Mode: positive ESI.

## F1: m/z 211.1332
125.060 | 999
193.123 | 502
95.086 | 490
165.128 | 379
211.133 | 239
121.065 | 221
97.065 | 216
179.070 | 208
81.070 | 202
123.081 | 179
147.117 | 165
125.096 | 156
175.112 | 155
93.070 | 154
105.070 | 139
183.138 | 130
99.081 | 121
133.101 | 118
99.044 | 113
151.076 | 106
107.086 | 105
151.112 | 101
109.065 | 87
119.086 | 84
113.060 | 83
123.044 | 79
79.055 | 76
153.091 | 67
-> Fragments: 193.123 C12H17O2+, 125.060 C7H9O2+, 95.086 C7H11+. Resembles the [M+H-H2O]+ spectrum of 5-(6-Methyl-6-hydroxyheptyl)furan-2(5H)-one (CC(C)(O)CCCCCC1C=CC(=O)O1, m/z 195.1380); the precursor differs by +O. Ion formula C12H19O3+. Treat the relationship as a lead only. RT = 2.8 min

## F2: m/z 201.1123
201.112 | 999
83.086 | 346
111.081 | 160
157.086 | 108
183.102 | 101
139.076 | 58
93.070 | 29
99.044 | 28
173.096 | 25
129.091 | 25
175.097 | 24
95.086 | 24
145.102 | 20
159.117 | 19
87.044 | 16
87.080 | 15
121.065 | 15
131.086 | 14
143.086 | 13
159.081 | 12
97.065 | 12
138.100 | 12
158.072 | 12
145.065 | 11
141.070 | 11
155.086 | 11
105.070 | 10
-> Peaks explained: 183.102 C10H15O3+, 157.086 C8H13O3+, 139.076 C8H11O2+, 111.081 C7H11O+, 93.070 C7H9+, 83.086 C6H11+. Ion formula C10H17O4+; adduct and structure open. Possibly formed in the source. RT = 2.8 min

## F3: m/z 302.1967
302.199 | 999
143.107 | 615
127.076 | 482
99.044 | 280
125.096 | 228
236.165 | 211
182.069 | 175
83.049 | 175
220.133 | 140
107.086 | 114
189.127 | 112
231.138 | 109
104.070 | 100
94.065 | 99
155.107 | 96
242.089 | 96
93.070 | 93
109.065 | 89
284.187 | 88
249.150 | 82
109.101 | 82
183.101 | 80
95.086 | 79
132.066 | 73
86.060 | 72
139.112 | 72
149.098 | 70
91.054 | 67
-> No annotation. RT = 2.8 min

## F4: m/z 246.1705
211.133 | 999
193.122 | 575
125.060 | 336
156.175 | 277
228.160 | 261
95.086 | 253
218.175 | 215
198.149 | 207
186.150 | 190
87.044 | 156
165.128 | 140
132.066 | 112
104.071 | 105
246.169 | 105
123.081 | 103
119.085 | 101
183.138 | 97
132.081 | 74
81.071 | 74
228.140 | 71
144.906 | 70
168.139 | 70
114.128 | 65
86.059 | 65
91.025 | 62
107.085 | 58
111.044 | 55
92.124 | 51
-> Peaks explained: 228.160 C12H22NO3+, 211.133 C12H19O3+, 193.122 C12H17O2+, 156.175 C10H22N+, 125.060 C7H9O2+, 95.086 C7H11+. Ion formula C12H24NO4+; adduct and structure open. RT = 2.8 min

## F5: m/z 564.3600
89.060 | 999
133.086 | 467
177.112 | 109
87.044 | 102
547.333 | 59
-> Fragments: 547.333 C24H51O13+, 177.112 C8H17O4+, 133.086 C6H13O3+, 89.060 C4H9O2+, 87.044 C4H7O2+. [M+NH4]+, C24H50O13, OCCOCCOCCOCCOCCOCCOCCOCCOCCOCCOCCOCCO, dodecaethylene glycol [level 2]. Belongs to Organic oxygen compounds / Organooxygen compounds. RT = 2.8 min

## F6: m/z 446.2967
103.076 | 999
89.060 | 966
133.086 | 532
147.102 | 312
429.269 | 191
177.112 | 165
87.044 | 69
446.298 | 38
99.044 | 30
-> C19H44NO10+; most likely C19H40O10 as [M+NH4]+. No structure assigned. Likely class: Organooxygen compounds. RT = 2.9 min.
Structure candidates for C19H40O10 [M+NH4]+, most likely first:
nonaethylene glycol monomethyl ether, COCCOCCOCCOCCOCCOCCOCCOCCOCCO 0.50
not listed 0.50

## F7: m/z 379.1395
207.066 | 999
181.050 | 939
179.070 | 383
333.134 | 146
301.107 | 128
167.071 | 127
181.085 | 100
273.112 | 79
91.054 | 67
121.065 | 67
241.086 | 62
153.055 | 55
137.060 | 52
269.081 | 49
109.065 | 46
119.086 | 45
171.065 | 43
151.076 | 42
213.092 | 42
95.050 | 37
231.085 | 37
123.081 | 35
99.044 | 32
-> Assigned ions: 207.066 C11H11O4+, 181.050 C9H9O4+. Ion formula C19H23O8+; adduct and structure open. RT = 2.9 min

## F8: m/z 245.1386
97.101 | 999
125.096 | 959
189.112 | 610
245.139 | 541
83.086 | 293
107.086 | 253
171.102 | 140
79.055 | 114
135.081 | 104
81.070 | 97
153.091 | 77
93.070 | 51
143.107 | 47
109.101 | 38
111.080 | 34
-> Main product ions: 189.112 C9H17O4+, 125.096 C8H13O+, 97.101 C7H13+. Ion formula C12H21O5+; adduct and structure open. RT = 2.9 min

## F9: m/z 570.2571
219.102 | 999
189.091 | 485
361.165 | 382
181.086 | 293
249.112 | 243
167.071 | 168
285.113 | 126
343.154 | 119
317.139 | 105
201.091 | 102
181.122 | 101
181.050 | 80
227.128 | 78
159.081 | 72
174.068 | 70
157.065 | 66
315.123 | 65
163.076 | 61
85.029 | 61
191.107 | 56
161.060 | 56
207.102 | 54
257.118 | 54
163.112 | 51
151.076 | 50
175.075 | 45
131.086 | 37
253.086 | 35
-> Fragment formulas: 219.102 C13H15O3+, 189.091 C12H13O2+. C27H40NO12+; most likely C27H36O12 as [M+NH4]+. No structure assigned. RT = 2.9 min

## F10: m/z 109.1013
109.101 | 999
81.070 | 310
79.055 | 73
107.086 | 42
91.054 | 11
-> Assigned ions: 81.070 C6H9+, 79.055 C6H7+. Ion formula C8H13+; adduct and structure open. RT = 2.9 min

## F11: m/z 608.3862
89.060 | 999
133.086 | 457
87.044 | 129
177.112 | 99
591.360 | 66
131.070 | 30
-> [M+NH4]+ of C26H54O14. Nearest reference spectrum HO-PEG13-OH, C(COCCOCCO)OCCOCCOCCOCCOCCOCCOCCOCCOCCOCCO; the fit is partial, so an isomer is as likely. RT = 2.9 min

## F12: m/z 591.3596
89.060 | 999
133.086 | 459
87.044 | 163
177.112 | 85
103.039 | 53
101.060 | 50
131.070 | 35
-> Fragment formulas: 177.112 C8H17O4+, 133.086 C6H13O3+, 89.060 C4H9O2+, 87.044 C4H7O2+. [M+H]+ of C26H54O14. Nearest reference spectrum HO-PEG13-OH, OCCOCCOCCOCCOCCOCCOCCOCCOCCOCCOCCOCCOCCO; the fit is partial, so an isomer is as likely. RT = 2.9 min

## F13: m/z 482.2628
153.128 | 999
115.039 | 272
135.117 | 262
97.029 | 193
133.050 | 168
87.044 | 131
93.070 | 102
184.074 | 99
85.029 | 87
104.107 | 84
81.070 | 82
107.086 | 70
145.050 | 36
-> Main product ions: 153.128 C10H17O+, 115.039 C5H7O3+. Ion formula C21H40NO11+; adduct and structure open. RT = 2.9 min

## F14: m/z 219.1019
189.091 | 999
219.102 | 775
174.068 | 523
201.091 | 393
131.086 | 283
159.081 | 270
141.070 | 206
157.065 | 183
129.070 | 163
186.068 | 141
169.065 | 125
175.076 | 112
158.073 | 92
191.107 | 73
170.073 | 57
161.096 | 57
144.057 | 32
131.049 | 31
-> Peaks explained: 201.091 C13H13O2+, 189.091 C12H13O2+, 159.081 C11H11O+, 157.065 C11H9O+, 141.070 C11H9+, 131.086 C10H11+. Ion formula C13H15O3+; adduct and structure open. RT = 3.0 min

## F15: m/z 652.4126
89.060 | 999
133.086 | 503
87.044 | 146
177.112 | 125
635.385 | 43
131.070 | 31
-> Assigned ions: 133.086 C6H13O3+, 89.060 C4H9O2+. Formula C28H58O15, ion [M+NH4]+. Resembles HO-PEG14-OH (OCCOCCOCCOCCOCCOCCOCCOCCOCCOCCOCCOCCOCCOCCO) but not peak for peak; possibly an isomer. RT = 3.0 min

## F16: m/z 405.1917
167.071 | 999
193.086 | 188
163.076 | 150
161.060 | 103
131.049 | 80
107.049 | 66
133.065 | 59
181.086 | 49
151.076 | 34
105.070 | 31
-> Fragment formulas: 193.086 C11H13O3+, 167.071 C9H11O3+, 163.076 C10H11O2+. Ion formula C22H29O7+; adduct and structure open. RT = 3.0 min

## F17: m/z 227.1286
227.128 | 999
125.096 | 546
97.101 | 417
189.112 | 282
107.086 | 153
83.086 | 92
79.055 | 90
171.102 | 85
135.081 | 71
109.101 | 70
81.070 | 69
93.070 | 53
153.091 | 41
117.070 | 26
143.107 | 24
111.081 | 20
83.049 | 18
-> Fragment formulas: 189.112 C9H17O4+, 125.096 C8H13O+, 97.101 C7H13+. Ion formula C12H19O4+; adduct and structure open. Possibly formed in the source. RT = 3.0 min

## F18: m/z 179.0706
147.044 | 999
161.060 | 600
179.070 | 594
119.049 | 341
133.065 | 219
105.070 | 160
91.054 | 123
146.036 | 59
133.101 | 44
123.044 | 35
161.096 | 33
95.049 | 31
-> [M+H]+, C10H10O3, COc1cc(C=CC=O)ccc1O, Coniferyl aldehyde [level 2]. Compound class: Benzenoids > Phenols. RT = 3.0 min

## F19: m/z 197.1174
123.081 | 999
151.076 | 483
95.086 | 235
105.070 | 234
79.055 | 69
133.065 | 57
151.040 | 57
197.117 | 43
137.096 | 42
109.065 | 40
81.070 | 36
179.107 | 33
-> Assigned ions: 151.076 C9H11O2+, 133.065 C9H9O+, 123.081 C8H11O+, 105.070 C8H9+, 95.086 C7H11+, 79.055 C6H7+. Ion formula C11H17O3+; adduct and structure open. RT = 3.0 min

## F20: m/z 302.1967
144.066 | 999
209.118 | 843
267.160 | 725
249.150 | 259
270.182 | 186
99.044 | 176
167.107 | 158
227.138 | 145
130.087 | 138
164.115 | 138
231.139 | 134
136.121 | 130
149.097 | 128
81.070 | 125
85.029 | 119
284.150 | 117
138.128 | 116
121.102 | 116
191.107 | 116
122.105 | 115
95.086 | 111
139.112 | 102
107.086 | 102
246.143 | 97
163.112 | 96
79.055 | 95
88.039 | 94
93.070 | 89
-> Peaks explained: 267.160 C15H23O4+, 209.118 C12H17O3+. Ion formula C15H28NO5+; adduct and structure open. RT = 3.1 min

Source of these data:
Source given for the study: Homo sapiens
Mass spectrometer: Q Exactive
Preparation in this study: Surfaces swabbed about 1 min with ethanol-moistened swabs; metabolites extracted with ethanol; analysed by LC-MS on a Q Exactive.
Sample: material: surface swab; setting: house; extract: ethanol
Data set: Homechem LCMS data
MassIVE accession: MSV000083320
